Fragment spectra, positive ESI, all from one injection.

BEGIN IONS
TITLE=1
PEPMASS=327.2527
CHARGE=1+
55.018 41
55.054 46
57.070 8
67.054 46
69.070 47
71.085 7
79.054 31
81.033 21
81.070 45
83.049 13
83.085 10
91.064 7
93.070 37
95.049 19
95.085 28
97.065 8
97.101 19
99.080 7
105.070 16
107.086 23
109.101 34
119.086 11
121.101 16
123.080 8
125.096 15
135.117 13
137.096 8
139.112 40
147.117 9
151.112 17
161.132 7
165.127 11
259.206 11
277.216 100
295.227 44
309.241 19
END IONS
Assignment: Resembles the [M+H-H2O]+ spectrum of FA 18:1;O methyl ester (m/z 295.2632); the precursor differs by +O2. That gives C19H35O4+. The link is tentative. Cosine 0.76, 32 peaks. Retention time: 7.8 min.
Peaks:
- 295.227: C18H31O3+
- 277.216: C18H29O2+
- 165.127: C11H17O+
- 161.132: C12H17+
- 151.112: C10H15O+
- 147.117: C11H15+
- 139.112: C9H15O+
- 137.096: C9H13O+
- 135.117: C10H15+
- 125.096: C8H13O+
- 121.101: C9H13+
- 119.086: C9H11+
- 109.101: C8H13+
- 107.086: C8H11+
- 105.070: C8H9+
- 97.101: C7H13+
- 97.065: C6H9O+
- 95.085: C7H11+
- 93.070: C7H9+
- 83.085: C6H11+
- 81.070: C6H9+
- 79.054: C6H7+
- 71.085: C5H11+
- 69.070: C5H9+
- 67.054: C5H7+
- 57.070: C4H9+
- 55.054: C4H7+

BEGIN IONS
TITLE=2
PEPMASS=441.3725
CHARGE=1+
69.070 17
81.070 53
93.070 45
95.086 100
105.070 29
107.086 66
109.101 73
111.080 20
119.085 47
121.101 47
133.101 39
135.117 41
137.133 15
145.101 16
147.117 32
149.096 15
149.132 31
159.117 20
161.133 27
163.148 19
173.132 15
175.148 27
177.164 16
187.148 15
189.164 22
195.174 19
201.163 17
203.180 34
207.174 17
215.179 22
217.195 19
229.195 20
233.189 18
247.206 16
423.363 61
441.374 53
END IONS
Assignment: Ion formula C30H49O2+; adduct and structure open. Class: Prenol lipids. Estimated probability 1.00. Retention time: 7.8 min.
Peaks:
- 441.374: C30H49O2+ precursor
- 423.363: C30H47O+
- 247.206: C17H27O+
- 233.189: C16H25O+
- 229.195: C17H25+
- 217.195: C16H25+
- 215.179: C16H23+
- 207.174: C14H23O+
- 203.180: C15H23+
- 201.163: C15H21+
- 195.174: C13H23O+
- 189.164: C14H21+
- 187.148: C14H19+
- 177.164: C13H21+
- 175.148: C13H19+
- 173.132: C13H17+
- 163.148: C12H19+
- 161.133: C12H17+
- 159.117: C12H15+
- 149.132: C11H17+
- 149.096: C10H13O+
- 147.117: C11H15+
- 145.101: C11H13+
- 137.133: C10H17+
- 135.117: C10H15+
- 133.101: C10H13+
- 121.101: C9H13+
- 119.085: C9H11+
- 111.080: C7H11O+
- 109.101: C8H13+
- 107.086: C8H11+
- 105.070: C8H9+
- 95.086: C7H11+
- 93.070: C7H9+
- 81.070: C6H9+
- 69.070: C5H9+

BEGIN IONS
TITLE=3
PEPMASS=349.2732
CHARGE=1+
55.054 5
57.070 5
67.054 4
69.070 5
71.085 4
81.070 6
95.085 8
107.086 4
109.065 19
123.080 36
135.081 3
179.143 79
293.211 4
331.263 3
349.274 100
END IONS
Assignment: Ion formula C22H37O3+; adduct and structure open. Class: Fatty Acyls. Estimated probability 1.00. Retention time: 7.8 min.
Peaks:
- 349.274: C22H37O3+ precursor
- 331.263: C22H35O2+
- 293.211: C18H29O3+
- 179.143: C12H19O+
- 135.081: C9H11O+
- 123.080: C8H11O+
- 109.065: C7H9O+
- 107.086: C8H11+
- 95.085: C7H11+
- 81.070: C6H9+
- 71.085: C5H11+
- 69.070: C5H9+
- 67.054: C5H7+
- 57.070: C4H9+
- 55.054: C4H7+

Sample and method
Species: Mus musculus
MS platform: Q Exactive
Sample: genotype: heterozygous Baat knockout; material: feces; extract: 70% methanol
Study: BAAT knockout mouse metabolome
MassIVE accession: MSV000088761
